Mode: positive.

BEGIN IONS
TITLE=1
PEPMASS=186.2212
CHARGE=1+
41.0390 171
51.9424 10
57.0701 331 C4H9+
74.0966 252 C4H12N+
86.0949 16
128.1417 40
130.1590 795 C8H20N+ (C4H8 lost)
170.0972 9
186.2205 999 C12H28N+ (precursor)
END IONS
C12H27N, seen as [M+H]+. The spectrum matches Tributylamine, CCCCN(CCCC)CCCC (MSI level 2). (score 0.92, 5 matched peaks).

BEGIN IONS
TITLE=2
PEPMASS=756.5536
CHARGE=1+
74.0939 55
184.0727 880 C5H15NO4P+
184.1482 24
185.0762 29
233.1366 29
475.4701 25
552.7827 17
586.5497 26
612.7010 27
679.0775 74
711.1627 32
729.7377 41
747.8921 20
756.5488 999 C42H79NO8P+ (precursor)
END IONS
phosphatidylcholine; PC 34:3; C42H78NO8P; [M+H]+.

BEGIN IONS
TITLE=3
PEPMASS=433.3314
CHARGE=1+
43.0545 176 C3H7+
57.0699 710 C4H9+
71.0857 999 C5H11+
72.0886 13
85.1011 852 C6H13+
86.1037 20
99.1170 40 C7H15+
149.0228 354 C8H5O3+
150.0255 13
167.0349 16
END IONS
Composition C27H45O4+; not identified further. Likely class: Benzene and substituted derivatives. Estimated probability 1.00.

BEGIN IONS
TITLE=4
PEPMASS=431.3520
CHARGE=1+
57.0704 142 C4H9+
69.0696 123 C5H9+
71.0860 234 C5H11+
95.0853 92 C7H11+
119.0842 71
151.0766 81
165.0890 77
167.0692 999 C9H11O3+
189.0901 98 C12H13O2+
193.0842 87
207.1011 96 C12H15O3+
217.1203 122
413.3416 64 C28H45O2+ (H2O lost)
431.3525 288 C28H47O3+ (precursor)
END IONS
Composition C28H47O3+; not identified further. Estimated probability 0.99.

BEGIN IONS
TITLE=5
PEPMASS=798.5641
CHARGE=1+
46.0648 14
86.0960 13
104.1049 10
184.0723 637 C5H15NO4P+
185.0751 40
288.1817 10
441.2886 13
759.0159 11
780.4582 11
780.5530 999 C44H79NO8P+ (H2O lost)
781.5568 194
798.5634 42 C44H81NO9P+ (precursor)
END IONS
[M+H]+ of PC 36:4;O, C44H80NO9P. Estimated probability 0.92.

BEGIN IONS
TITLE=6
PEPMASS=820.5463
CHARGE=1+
83.0865 32
86.0971 13 C5H12N+
184.0708 15
357.1211 9
490.8405 10
637.4754 128 C41H66O3P+
638.4813 17
683.5078 17
745.0200 23
761.4705 172 C41H71NaO9P+ (C3H9N lost)
762.4767 43
784.6382 18
802.5232 11
820.5447 999 C44H80NNaO9P+ (precursor)
END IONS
Ion C44H80NNaO9P+, likely [M+Na]+ of C44H80NO9P; structure open. Estimated probability 0.90.

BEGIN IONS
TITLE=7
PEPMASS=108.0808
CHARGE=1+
41.0388 126 C3H5+ (C4H5N lost)
51.0211 35
53.0400 78
65.0375 63 C5H5+ (C2H5N lost)
67.0544 114 C5H7+ (C2H3N lost)
80.0496 131 C5H6N+ (C2H4 lost)
81.0570 25
92.0495 40 C6H6N+ (CH4 lost)
93.0558 30
108.0808 999 C7H10N+ (precursor)
END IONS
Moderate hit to 2,6-Dimethylpyridine, Cc1cccc(C)n1; C7H9N as [M+H]+. The formula is firmer than the structure. Belongs to Organoheterocyclic compounds / Pyridines and derivatives. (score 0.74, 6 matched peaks).

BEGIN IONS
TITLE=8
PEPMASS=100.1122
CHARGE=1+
44.0499 999 C2H6N+ (C4H8 lost)
45.0347 91
55.0545 325 C4H7+ (C2H7N lost)
56.0494 116 C3H6N+ (C3H8 lost)
57.9355 41
58.0292 891
69.0327 135
70.0645 54 C4H8N+ (C2H6 lost)
71.9298 290
71.9517 47
72.0812 209 C4H10N+ (C2H4 lost)
72.9375 107
83.0839 151
100.1118 151 C6H14N+ (precursor)
END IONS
Ion C6H14N+, likely [M+H]+ of C6H13N; structure open. Estimated probability 0.96.
Possible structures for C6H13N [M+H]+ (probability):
- CC1CCCCN1: 13%
- Cyclohexylamine, NC1CCCCC1: 6%
- 2,5-dimethylpyrrolidine, CC1CCC(C)N1: 3%
- other: 78%

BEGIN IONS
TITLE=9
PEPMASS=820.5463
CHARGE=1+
71.0726 7
86.0963 11 C5H12N+
146.9806 7
398.2876 6
637.4761 56
638.4797 14
684.7411 6
702.9916 7
745.6342 6
752.4415 6
761.4719 192 C41H71NaO9P+ (C3H9N lost)
762.4695 22 C40H70NNaO9P+ (C4H10 lost)
788.7703 8
820.5453 999 C44H80NNaO9P+ (precursor)
END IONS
Ion C44H80NNaO9P+, likely [M+Na]+ of C44H80NO9P; structure open. Likely class: Glycerophospholipids. Estimated probability 0.92.

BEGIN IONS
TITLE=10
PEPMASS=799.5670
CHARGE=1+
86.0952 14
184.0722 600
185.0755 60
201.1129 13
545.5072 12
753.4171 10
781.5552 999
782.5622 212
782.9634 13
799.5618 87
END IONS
Unknown.

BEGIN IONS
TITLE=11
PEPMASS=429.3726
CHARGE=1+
57.0700 317 C4H9+
69.0699 186 C5H9+
111.1151 65
121.0984 79
151.0743 131 C9H11O2+
163.1058 91
165.0898 999 C10H13O2+
177.0915 230 C11H13O2+
191.1068 210 C12H15O2+
205.0685 80
205.1206 367
219.1359 104
365.8046 120
429.3735 653 C29H49O2+ (precursor)
END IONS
Composition C29H49O2+; not identified further. Estimated probability 0.96.

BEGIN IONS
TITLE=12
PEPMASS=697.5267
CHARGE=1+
86.0964 52 C5H12N+
146.9810 18 C2H5NaO4P+
514.4589 111
515.4616 10
638.4513 364 C34H66NNaO6P+ (C3H9N lost)
639.4534 51
697.5257 999 C37H75N2NaO6P+ (precursor)
END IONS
[M+Na]+ of SM 32:1;O2, C37H75N2O6P. Estimated probability 0.92.

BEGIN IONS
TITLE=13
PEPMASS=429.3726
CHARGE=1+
55.0541 35
57.0698 127 C4H9+
71.0845 53 C5H11+
85.1013 49 C6H13+
97.1011 35
163.1110 143 C11H15O+
165.0908 999 C10H13O2+
166.0952 66
177.0883 50
191.1056 56 C12H15O2+
205.1217 95 C13H17O2+
233.1514 36
289.2113 43
429.3716 403 C29H49O2+ (precursor)
END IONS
Composition C29H49O2+; not identified further. Likely class: Prenol lipids. Estimated probability 0.99.
Possible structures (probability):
- Cc1c(C)c2c(c(C)c1O)C=CC(C)(CCCC(C)CCCC(C)CCCC(C)C)O2 as [M+H]+: 12%
- Tocopherylquinone, CC1=C(C)C(=O)C(CCC(C)(O)CCCC(C)CCCC(C)CCCC(C)C)=C(C)C1=O as [M+H-H2O]+: 9%
- Cc1c(C)c2c(c(C)c1O)CCC(C)(CCCC(C)CCCC(C)CCCC(C)(C)O)O2 as [M+H-H2O]+: 4%
- 13-hydroxy-alpha-tocopherol, Cc1c(C)c2c(c(C)c1O)CCC(C)(CCCC(C)CCCC(C)CCCC(C)CO)O2 as [M+H-H2O]+: 3%
- other: 72%

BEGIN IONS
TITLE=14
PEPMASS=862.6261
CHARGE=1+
252.2663 15
264.2673 150 C18H34N+
282.2768 14
490.4962 16 C33H64NO+
502.4972 87 C34H64NO+
520.5076 999 C34H66NO2+
521.5095 174
538.5197 108 C34H68NO3+
539.5225 16
682.5573 32 C40H76NO7+
683.5562 15 C44H75O5+
844.6138 479
845.6171 122
862.6243 25 C46H88NO13+ (precursor)
END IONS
C46H87NO13, [M+H]+: Hex2Cer 18:1;O2/16:0 or an isomer (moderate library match). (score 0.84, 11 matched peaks).

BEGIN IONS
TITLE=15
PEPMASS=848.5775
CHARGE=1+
81.0694 16 C6H9+
86.0950 29
146.9779 12
187.2218 11
326.2655 14 C17H37NNaO3+
508.9368 10
665.5104 68
723.5556 19
780.5510 16
789.5038 151 C43H75NaO9P+ (C3H9N lost)
790.5063 48
801.0753 9
805.3757 19
848.5760 999 C46H84NNaO9P+ (precursor)
END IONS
[M+Na]+ of PC 38:4;O, C46H84NO9P. Estimated probability 0.91.

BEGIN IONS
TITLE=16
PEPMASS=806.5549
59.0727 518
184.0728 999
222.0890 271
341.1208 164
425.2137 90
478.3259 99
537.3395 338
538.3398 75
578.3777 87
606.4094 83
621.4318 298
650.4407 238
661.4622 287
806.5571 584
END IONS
Unknown.

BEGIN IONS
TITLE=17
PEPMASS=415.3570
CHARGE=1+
57.0702 60 C4H9+
71.0852 52 C5H11+
85.1012 29
97.1007 30
119.0850 30
150.0668 92
151.0750 999 C9H11O2+
152.0817 76
164.0829 29
177.0902 248 C11H13O2+
191.1059 329 C12H15O2+
205.1217 150 C13H17O2+
219.1363 29
415.3551 50 C28H47O2+ (precursor)
END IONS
Composition C28H47O2+; not identified further. Estimated probability 0.99.
Possible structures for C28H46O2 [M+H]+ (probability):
- CC(C)=CCCC(C)CCCC(C)CCCC1(C)CCc2cc(O)c(C)c(C)c2O1: 15%
- CC(C)=CCCC(C)CCCC(C)CCCC1(C)CCc2c(C)c(O)cc(C)c2O1: 7%
- other: 78%

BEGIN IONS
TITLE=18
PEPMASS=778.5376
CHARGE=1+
67.0532 13
86.0955 17
130.1595 12
184.0718 999 C9H12O4+•
185.0751 35
719.4482 35
776.4965 13
778.5342 798 C44H77NO8P+ (precursor)
END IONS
Fragments are those of a phosphatidylcholine. Mass fits PC 36:6, C44H76NO8P, as [M+H]+. Sum composition; the individual chains are not resolved.

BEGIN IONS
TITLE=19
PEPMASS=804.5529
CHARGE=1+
86.0958 9
142.9452 10
184.0719 840 C9H12O4+•
185.0749 27
620.4505 10
621.4733 34
678.4707 9
737.5480 28
745.4727 18
804.5495 999 C46H79NO8P+ (precursor)
END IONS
Lipid: PC 38:7 (C46H78NO8P, [M+H]+).

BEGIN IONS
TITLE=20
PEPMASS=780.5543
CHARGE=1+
86.0970 26
104.1062 21
118.1218 37
184.0725 999 C5H15NO4P+
185.0743 15
780.5519 841 C44H79NO8P+ (precursor)
END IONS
Fragments are those of a phosphatidylcholine. Mass fits PC 36:5, C44H78NO8P, as [M+H]+.

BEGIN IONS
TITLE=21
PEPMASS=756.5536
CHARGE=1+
104.1069 17
124.9985 11
184.0728 999 C5H15NO4P+
185.0762 14
725.5543 35
756.5532 797 C42H79NO8P+ (precursor)
END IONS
Fragments are those of a phosphatidylcholine. Mass fits PC 34:3, C42H78NO8P, as [M+H]+.

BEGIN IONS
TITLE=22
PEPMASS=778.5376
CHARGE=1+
86.0961 33 C5H12N+
146.9811 45 C2H5NaO4P+
573.4850 15
595.4677 75
596.4745 5 C33H68NNaO4P+
719.4608 140 C39H69NaO8P+ (C3H9N lost)
720.4628 19
778.5352 999 C42H78NNaO8P+ (precursor)
END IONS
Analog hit: PC 34:1 | [M+Na]+ | delta -4.0313 | -H4. That gives C42H78NO8P ([M+Na]+). Probably four fewer hydrogens (two more double bonds or rings); the site is not known. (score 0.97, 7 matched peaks).

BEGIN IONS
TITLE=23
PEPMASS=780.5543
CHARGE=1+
86.0966 14
184.0731 876 C5H15NO4P+
185.0759 13
780.5531 999 C44H79NO8P+ (precursor)
END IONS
Ion C44H79NO8P+, likely [M+H]+ of C44H78NO8P; structure open. Likely class: Glycerophospholipids. Estimated probability 1.00.

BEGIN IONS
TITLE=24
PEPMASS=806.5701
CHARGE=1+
86.0959 11
184.0730 798 C5H15NO4P+
185.0757 14
806.5691 999 C46H81NO8P+ (precursor)
END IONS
[M+H]+ of PC 38:6, C46H80NO8P. Estimated probability 0.94.

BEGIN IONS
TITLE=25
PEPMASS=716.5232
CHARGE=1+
44.0498 14
67.0550 13
81.0693 11
184.0424 11
184.0727 501 C5H15NO4P+
313.2722 12
575.5024 999 C37H67O4+
576.5070 179
716.5197 39 C39H75NO8P+ (precursor)
END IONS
Composition C39H75NO8P+; not identified further. Likely class: Glycerophospholipids. Estimated probability 1.00.

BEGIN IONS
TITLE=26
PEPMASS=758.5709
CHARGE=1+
86.0963 13
184.0728 999 C5H15NO4P+
185.0759 17
758.5693 798 C42H81NO8P+ (precursor)
END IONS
Ion C42H81NO8P+, likely [M+H]+ of C42H80NO8P; structure open. Estimated probability 0.94.

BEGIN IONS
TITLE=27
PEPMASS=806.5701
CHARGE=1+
60.0796 11
86.0962 25
88.0994 8
184.0727 741 C5H15NO4P+
315.2756 8
530.2524 8
593.2594 11
622.4832 13
623.4945 22
746.4822 11
747.4815 54
780.5367 24
781.5477 22
806.5652 999 C46H81NO8P+ (precursor)
END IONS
[M+H]+ of PC 38:6, C46H80NO8P (rule-based lipid annotation).

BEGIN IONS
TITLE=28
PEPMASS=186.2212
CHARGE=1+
41.0385 97
44.0493 6
55.0544 17
56.0484 13
57.0697 355 C4H9+
72.0799 6 C4H10N+
74.0967 212 C4H12N+
127.0046 35
128.1436 77 C8H18N+ (C4H10 lost)
130.1587 486 C8H20N+ (C4H8 lost)
131.1603 12
186.2204 999 C12H28N+ (precursor)
END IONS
Tributylamine, C12H27N, [M+H]+, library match (level 2). SMILES CCCCN(CCCC)CCCC. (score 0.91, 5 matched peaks).

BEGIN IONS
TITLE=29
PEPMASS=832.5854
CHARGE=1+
86.0957 15
124.9972 9
184.0722 843 C5H15NO4P+
185.0763 21
780.5490 10
832.5833 999 C48H83NO8P+ (precursor)
END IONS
Fragments are those of a phosphatidylcholine. Mass fits PC 40:7, C48H82NO8P, as [M+H]+. Sum composition; the individual chains are not resolved.

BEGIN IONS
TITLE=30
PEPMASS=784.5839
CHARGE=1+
86.0961 12
184.0728 995 C5H15NO4P+
185.0757 12
784.5854 999 C44H83NO8P+ (precursor)
END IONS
Ion C44H83NO8P+, likely [M+H]+ of C44H82NO8P; structure open. Likely class: Glycerophospholipids. Estimated probability 0.93.

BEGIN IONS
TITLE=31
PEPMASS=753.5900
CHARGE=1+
86.0960 45 C5H12N+
146.9816 11 C2H5NaO4P+
570.5197 77 C36H69NNaO2+
571.5242 8
694.5135 256 C38H74NNaO6P+ (C3H9N lost)
695.5153 37
753.5869 999 C41H83N2NaO6P+ (precursor)
END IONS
[M+Na]+ of SM 36:1;O2, C41H83N2O6P. Estimated probability 0.96.

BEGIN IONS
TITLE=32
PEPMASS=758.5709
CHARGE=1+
86.0970 33
184.0728 999 C5H15NO4P+
185.0772 13
758.5677 770 C42H81NO8P+ (precursor)
END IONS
Ion C42H81NO8P+, likely [M+H]+ of C42H80NO8P; structure open. Likely class: Glycerophospholipids. Estimated probability 0.94.

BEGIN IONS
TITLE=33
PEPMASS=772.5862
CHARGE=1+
86.0965 11
184.0724 999 C5H15NO4P+
185.0775 22
729.4832 14
772.5835 886 C43H83NO8P+ (precursor)
END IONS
Ion C43H83NO8P+, likely [M+H]+ of C43H82NO8P; structure open. Likely class: Glycerophospholipids. Estimated probability 0.99.

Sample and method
Species: Homo sapiens
Mass spectrometer: 6545 Q-TOF LC/MS
Study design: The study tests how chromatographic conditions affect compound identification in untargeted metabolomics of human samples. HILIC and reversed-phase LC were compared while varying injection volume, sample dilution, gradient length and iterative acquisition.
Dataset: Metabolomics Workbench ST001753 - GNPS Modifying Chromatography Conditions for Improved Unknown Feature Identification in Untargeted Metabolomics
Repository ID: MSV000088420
